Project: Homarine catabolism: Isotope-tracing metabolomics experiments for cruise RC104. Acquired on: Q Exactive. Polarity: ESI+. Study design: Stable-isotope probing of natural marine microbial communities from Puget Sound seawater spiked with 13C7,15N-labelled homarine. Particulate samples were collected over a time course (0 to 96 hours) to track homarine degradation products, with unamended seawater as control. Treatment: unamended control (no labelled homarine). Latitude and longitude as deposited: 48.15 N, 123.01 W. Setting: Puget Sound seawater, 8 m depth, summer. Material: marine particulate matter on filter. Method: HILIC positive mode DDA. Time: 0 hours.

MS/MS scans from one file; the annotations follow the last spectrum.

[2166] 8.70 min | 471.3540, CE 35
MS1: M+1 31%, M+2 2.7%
69.071, 3 [C5H9+]; 79.055, 1; 96.081, 11 [C6H10N+]; 97.065, 1; 113.108, 3 [C6H13N2+]; 114.092, 40 [C6H12NO+]; 115.076, 1; 124.898, 2; 126.895, 1; 132.102, 4 [C6H14NO2+]; 209.165, 9 [C12H21N2O+]; 226.191, 2 [C12H24N3O+]; 227.175, 11 [C12H23N2O2+]; 228.159, 17 [C12H22NO3+]; 245.186, 8 [C12H25N2O3+]; 322.248, 5; 340.259, 6 [C18H34N3O3+]; 341.244, 7 [C18H33N2O4+]; 358.270, 12; 453.343, 7; 454.327, 3 [C24H44N3O5+ loss of NH3]; 471.354, 100 [C24H47N4O5+ (precursor)]
[2218] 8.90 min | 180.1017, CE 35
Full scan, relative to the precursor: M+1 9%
56.966, 2; 97.992, 1; 116.002, 1; 121.089, 9 [C8H11N+•]; 134.013, 1; 162.091, 1 [C10H12NO+ loss of H2O]; 180.102, 100 [C10H14NO2+ (precursor)]
[2276] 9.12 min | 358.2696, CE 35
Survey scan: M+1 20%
69.071, 4 [C5H9+]; 79.055, 2; 96.081, 9 [C6H10N+]; 113.108, 2 [C6H13N2+]; 114.092, 48 [C6H12NO+]; 115.076, 2; 132.102, 7 [C6H14NO2+]; 209.165, 5 [C12H21N2O+]; 227.175, 11 [C12H23N2O2+]; 228.159, 27 [C12H22NO3+]; 245.186, 17 [C12H25N2O3+]; 322.249, 3 [C18H32N3O2+ loss of 2 H2O]; 340.259, 6 [C18H34N3O3+ loss of H2O]; 341.243, 11 [C18H33N2O4+ loss of NH3]; 358.270, 100 [C18H36N3O4+ (precursor)]
[2374] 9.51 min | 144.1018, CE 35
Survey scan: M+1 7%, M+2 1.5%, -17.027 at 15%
58.066, 2 [C3H8N+ loss of C4H6O2]; 121.966, 1; 128.071, 1 [C6H10NO2+ loss of CH4]; 144.102, 100 [C7H14NO2+ (precursor)]
[2375] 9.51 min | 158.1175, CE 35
53.039, 3; 58.066, 4; 72.081, 6 [C4H10N+ loss of C4H6O2]; 77.039, 5 [C6H5+ loss of C2H11NO2]; 95.050, 100 [C6H7O+ loss of C2H9NO]; 98.097, 3; 105.045, 35; 141.000, 57; 158.118, 59 [C8H16NO2+ (precursor)]
[2417] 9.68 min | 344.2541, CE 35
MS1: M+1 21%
69.070, 2 [C5H9+]; 79.055, 2 [C6H7+]; 81.936, 2; 91.022, 2; 96.081, 9 [C6H10N+]; 98.089, 2; 100.076, 25 [C5H10NO+]; 101.060, 6 [C5H9O2+]; 114.092, 23 [C6H12NO+]; 118.087, 7 [C5H12NO2+]; 200.258, 2; 213.160, 5 [C11H21N2O2+]; 214.144, 28 [C11H20NO3+]; 224.740, 3; 227.175, 6 [C12H23N2O2+]; 231.171, 16 [C11H23N2O3+]; 240.233, 3 [C15H30NO+]; 241.235, 9; 326.244, 6 [C17H32N3O3+ loss of H2O]; 327.228, 12 [C17H31N2O4+ loss of NH3]; 344.254, 100 [C17H34N3O4+ (precursor)]
[2462] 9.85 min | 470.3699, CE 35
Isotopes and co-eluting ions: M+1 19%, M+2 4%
69.071, 2 [C5H9+]; 79.055, 1; 96.081, 11 [C6H10N+]; 113.108, 4 [C6H13N2+]; 114.092, 38 [C6H12NO+]; 131.118, 5 [C6H15N2O+]; 209.165, 10 [C12H21N2O+]; 221.260, 2; 226.192, 4 [C12H24N3O+]; 227.175, 17 [C12H23N2O2+]; 228.160, 3 [C12H22NO3+]; 244.202, 8 [C12H26N3O2+]; 322.249, 6 [C18H32N3O2+]; 339.276, 3 [C18H35N4O2+]; 340.260, 7 [C18H34N3O3+]; 357.286, 11 [C18H37N4O3+]; 435.333, 1; 452.359, 4; 453.345, 5 [C24H45N4O4+ loss of NH3]; 470.370, 100 [C24H48N5O4+ (precursor)]
[2464] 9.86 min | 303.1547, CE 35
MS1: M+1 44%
63.048, 2; 186.100, 20; 187.084, 5; 197.092, 3 [C9H13N2O3+]; 199.108, 5 [C9H15N2O3+]; 200.116, 4; 230.090, 2 [C9H14N2O5+•]; 231.074, 3 [C9H13NO6+•]; 238.102, 2; 244.142, 9; 271.802, 2; 271.817, 2; 288.132, 6 [C12H20N2O6+•]; 303.155, 100 [C13H23N2O6+ (precursor)]
[2474] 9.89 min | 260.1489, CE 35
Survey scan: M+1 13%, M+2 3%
96.081, 4; 114.092, 100 [C6H12NO+]; 214.144, 8 [C11H20NO3+ loss of CH2O2]; 224.128, 2; 242.139, 11 [C12H20NO4+ loss of H2O]; 260.149, 9 [C12H22NO5+ (precursor)]
[2488] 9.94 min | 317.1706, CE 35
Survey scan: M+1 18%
69.071, 14 [C5H9+]; 86.061, 80 [C4H8NO+]; 90.005, 8; 97.065, 11 [C6H9O+]; 100.040, 21 [C4H6NO2+]; 104.071, 22 [C4H10NO2+]; 114.088, 13; 114.092, 100 [C6H12NO+]; 168.102, 11 [C9H14NO2+]; 177.997, 8; 181.944, 7; 182.117, 8 [C10H16NO2+]; 198.072, 6; 200.128, 57 [C10H18NO3+]; 214.107, 49 [C10H16NO4+]; 217.155, 7 [C10H21N2O3+]; 218.747, 31; 231.900, 6; 281.149, 21 [C14H21N2O4+ loss of 2 H2O]; 290.090, 7; 299.160, 59; 317.170, 27 [C14H25N2O6+ (precursor)]
[2520] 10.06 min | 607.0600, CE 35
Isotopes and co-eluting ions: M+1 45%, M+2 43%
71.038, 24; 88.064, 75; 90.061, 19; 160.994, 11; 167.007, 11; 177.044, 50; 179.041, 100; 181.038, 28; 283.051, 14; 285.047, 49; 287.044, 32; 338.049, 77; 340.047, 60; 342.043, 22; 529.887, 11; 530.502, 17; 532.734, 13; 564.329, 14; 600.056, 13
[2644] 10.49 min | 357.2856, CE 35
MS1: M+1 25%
69.071, 2 [C5H9+]; 79.055, 1; 96.081, 9 [C6H10N+]; 97.065, 1; 113.108, 3 [C6H13N2+]; 114.092, 45 [C6H12NO+]; 131.118, 10 [C6H15N2O+]; 209.165, 7 [C12H21N2O+]; 226.191, 2 [C12H24N3O+]; 227.175, 26 [C12H23N2O2+]; 244.202, 16 [C12H26N3O2+]; 322.249, 3; 339.275, 4 [C18H35N4O2+ loss of H2O]; 340.259, 10; 357.286, 100 [C18H37N4O3+ (precursor)]
[2680] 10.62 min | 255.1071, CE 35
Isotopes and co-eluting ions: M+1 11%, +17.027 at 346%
57.034, 21 [C3H5O+]; 61.029, 56 [C2H5O2+]; 65.893, 11; 73.029, 14 [C3H5O2+]; 74.932, 35; 75.045, 30 [C3H7O2+]; 76.929, 49; 85.029, 63 [C4H5O2+]; 91.039, 100 [C3H7O3+]; 93.055, 66 [C3H9O3+]; 95.049, 17 [C6H7O+]; 97.029, 20 [C5H5O2+]; 127.039, 20 [C6H7O3+]; 141.001, 26; 145.050, 43 [C6H9O4+]; 158.027, 34; 163.060, 33 [C6H11O5+ loss of C3H8O3]; 208.869, 12; 214.090, 26; 226.879, 68; 244.890, 77; 249.896, 33
[2800] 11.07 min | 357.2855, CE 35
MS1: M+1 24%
69.070, 2 [C5H9+]; 96.081, 10 [C6H10N+]; 97.065, 1; 104.107, 3 [C5H14NO+]; 105.111, 1; 113.108, 3 [C6H13N2+]; 114.092, 45 [C6H12NO+]; 131.118, 11 [C6H15N2O+]; 209.165, 6 [C12H21N2O+]; 210.148, 1; 215.073, 8; 226.192, 2 [C12H24N3O+]; 227.175, 26 [C12H23N2O2+]; 244.202, 15 [C12H26N3O2+]; 301.999, 2; 311.055, 1; 322.248, 3; 339.275, 3 [C18H35N4O2+ loss of H2O]; 340.259, 9 [C18H34N3O3+ loss of NH3]; 346.846, 1; 357.286, 100 [C18H37N4O3+ (precursor)]
[2812] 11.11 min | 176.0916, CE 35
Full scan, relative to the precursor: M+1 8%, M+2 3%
55.055, 4 [C4H7+]; 57.034, 3; 60.082, 17 [C3H10N+]; 84.081, 12 [C5H10N+ loss of C2H4O4]; 85.029, 9 [C4H5O2+ loss of C3H9NO2]; 99.044, 3; 116.107, 8; 117.055, 20 [C5H9O3+ loss of C2H5NO]; 130.086, 100 [C6H12NO2+ loss of CH2O2]; 131.034, 4; 158.081, 20 [C7H12NO3+ loss of H2O]; 170.940, 6; 170.976, 3; 176.092, 72 [C7H14NO4+ (precursor)]
[2826] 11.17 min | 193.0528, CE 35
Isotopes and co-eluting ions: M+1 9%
55.019, 3 [C3H3O+]; 56.050, 7; 60.081, 2; 61.085, 2; 63.027, 13 [C2H7S+]; 66.944, 2; 73.029, 39 [C3H5O2+]; 75.027, 55 [C3H7S+]; 82.881, 2; 85.029, 11 [C4H5O2+]; 91.039, 3 [C3H7O3+]; 103.022, 28 [C4H7OS+ loss of C3H6O3]; 113.024, 14 [C5H5O3+ loss of C2H8OS]; 121.032, 18 [C4H9O2S+ loss of C3H4O2]; 124.076, 2; 131.034, 25 [C5H7O4+ loss of C2H6S]; 145.896, 2; 165.139, 6; 176.107, 2; 188.037, 13; 193.053, 100 [C7H13O4S+ (precursor)]
[2853] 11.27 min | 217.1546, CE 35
57.071, 7 [C4H9+]; 60.082, 26 [C3H10N+]; 69.034, 10 [C4H5O+]; 69.070, 14 [C5H9+]; 86.061, 54 [C4H8NO+]; 87.045, 22 [C4H7O2+]; 95.050, 11 [C6H7O+]; 96.053, 13; 104.071, 35 [C4H10NO2+]; 114.092, 29 [C6H12NO+]; 130.050, 9 [C5H8NO3+ loss of C5H13N]; 142.996, 13; 144.000, 20; 155.070, 10; 160.023, 11; 161.026, 17; 173.081, 8; 193.990, 9; 199.144, 8 [C10H19N2O2+ loss of H2O]; 200.128, 91 [C10H18NO3+ loss of NH3]; 212.001, 7; 217.155, 100 [C10H21N2O3+ (precursor)]
[2934] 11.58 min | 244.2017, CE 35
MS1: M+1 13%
69.071, 4 [C5H9+]; 79.055, 2; 96.081, 8 [C6H10N+]; 97.065, 2; 114.092, 73 [C6H12NO+]; 131.118, 30 [C6H15N2O+]; 209.165, 2; 226.191, 2; 227.175, 41 [C12H23N2O2+ loss of NH3]; 244.202, 100 [C12H26N3O2+ (precursor)]
[2940] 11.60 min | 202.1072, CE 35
58.041, 2; 60.082, 31 [C3H10N+]; 81.872, 2; 97.029, 36 [C5H5O2+]; 124.117, 2; 137.946, 2; 143.034, 27 [C6H7O4+ loss of C3H9N]; 156.084, 2; 161.013, 3; 178.997, 2; 179.024, 2; 196.985, 3; 197.008, 7; 202.107, 100 [C9H16NO4+ (precursor)]
[3014] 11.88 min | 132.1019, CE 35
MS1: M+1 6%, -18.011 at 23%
68.050, 3; 69.071, 61 [C5H9+ loss of CH5NO2]; 73.065, 7 [C4H9O+ loss of C2H5NO]; 79.055, 25 [C6H7+ loss of 2 H2O + NH3]; 96.081, 18 [C6H10N+ loss of 2 H2O]; 97.065, 16 [C6H9O+ loss of H2O + NH3]; 114.092, 100 [C6H12NO+ loss of H2O]; 115.076, 12 [C6H11O2+ loss of NH3]; 132.102, 35 [C6H14NO2+ (precursor)]

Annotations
2166 (471.3540): The ion is C24H47N4O5+.
2218 (180.1017): The ion is C10H14NO2+. (p = 0.98)
2276 (358.2696): The ion is C18H36N3O4+. (p = 1.00)
2374 (144.1018): The ion is C7H14NO2+.
2375 (158.1175): The ion is C8H16NO2+. (p = 0.98)
2417 (344.2541): Likely formula C17H33N3O4 ([M+H]+, ion C17H34N3O4+). (p = 0.97).
Candidates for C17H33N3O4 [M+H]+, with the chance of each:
  NCCCCCC(=O)NCCCCCC(=O)NCCCCC(=O)O (in silico), p=14%
  CC(C)C(NC(=O)CCCCCNC(=O)CCCCCN)C(=O)O (in silico), p=3%
  none of these, p=83%
2462 (470.3699): Likely formula C24H47N5O4 ([M+H]+, ion C24H48N5O4+).
Candidates, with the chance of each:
  NCCCCCC(=O)NCCCCCC(=O)NCCCCCC(=O)NCCCCCC(N)=O as [M+H]+ (in silico), p=18%
  O=C1CCCCCNC(=O)CCCCCNC(=O)CCCCCNC(=O)CCCCCN1 as [M+NH4]+, p=5%
  none of these, p=77%
2464 (303.1547): Tentative: 2-[5-Hydroxy-5-(hydroxymethyl)-3-(1-hydroxypropan-2-ylamino)-2-methoxycyclohex-2-en-1-ylidene]azaniumylacetate (C13H22N2O6, [M+H]+), COC1=C(NC(C)CO)CC(O)(CO)CC1=NCC(=O)O, or a close isomer.
2474 (260.1489): Likely formula C12H21NO5 ([M+H]+, ion C12H22NO5+). (p = 0.98).
Candidates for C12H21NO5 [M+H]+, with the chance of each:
  6-(5-carboxypentylamino)-6-oxohexanoic acid, O=C(O)CCCCCNC(=O)CCCCC(=O)O, p=46%
  6-(6-aminohexanoyloxy)-6-oxohexanoic acid, NCCCCCC(=O)OC(=O)CCCCC(=O)O, p=7%
  none of these, p=47%
2488 (317.1706): Likely formula C14H24N2O6 ([M+H]+, ion C14H25N2O6+). Likely class: Carboxylic acids and derivatives. (p = 0.99).
Candidates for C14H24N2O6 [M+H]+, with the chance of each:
  O=C(O)CCCNC(=O)CCCCCNC(=O)CCC(=O)O (in silico), p=20%
  none of these, p=80%
2520 (607.0600): Unknown.
2644 (357.2856): Likely formula C18H36N4O3 ([M+H]+, ion C18H37N4O3+). (p = 0.99).
Candidates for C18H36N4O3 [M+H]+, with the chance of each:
  NCCCCCC(=O)NCCCCCC(=O)NCCCCCC(N)=O (in silico), p=21%
  none of these, p=79%
2680 (255.1071): Likely formula C9H18O8 ([M+H]+, ion C9H19O8+). Likely class: Glycerolipids.
Candidates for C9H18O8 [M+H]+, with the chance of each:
  OCC(O)COC1OC(CO)C(O)C(O)C1O, p=45%
  2-(alpha-galactosyl)glycerol, OCC(CO)OC1OC(CO)C(O)C(O)C1O, p=29%
  OCC(CO)OC1(O)COC(CO)C(O)C1O, p=5%
  none of these, p=21%
2800 (357.2855): Likely formula C18H36N4O3 ([M+H]+, ion C18H37N4O3+). (p = 0.97).
Candidates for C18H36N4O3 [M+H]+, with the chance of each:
  NCCCCCC(=O)NCCCCCC(=O)NCCCCCC(N)=O (in silico), p=21%
  none of these, p=79%
2812 (176.0916): Likely formula C7H13NO4 ([M+H]+, ion C7H14NO4+). Likely class: Carboxylic acids and derivatives. (p = 0.94).
Candidates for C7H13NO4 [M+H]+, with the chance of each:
  2-(dimethylamino)pentanedioic acid, CN(C)C(CCC(=O)O)C(=O)O, p=18%
  2-(ethylamino)pentanedioic acid, CCNC(CCC(=O)O)C(=O)O, p=3%
  none of these, p=79%
2826 (193.0528): The ion is C7H13O4S+. (p = 0.97)
2853 (217.1546): The ion is C10H21N2O3+.
2934 (244.2017): The ion is C12H26N3O2+.
2940 (202.1072): The ion is C9H16NO4+.
Candidates, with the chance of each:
  [(2R,3R)-2,3-dicarboxycyclopropyl]methyl-trimethylazanium, C[N+](C)(C)CC1C(C(=O)[O-])C1C(=O)O as [M+H]+, p=18%
  C[N+](C)(C)CCC(=CC(=O)O)C(=O)O as [M]+ (in silico), p=4%
  none of these, p=78%
3014 (132.1019): Tentative: Aminocaproic acid (C6H13NO2, [M+H]+), C(CCCCN)C(=O)O, or a close isomer.
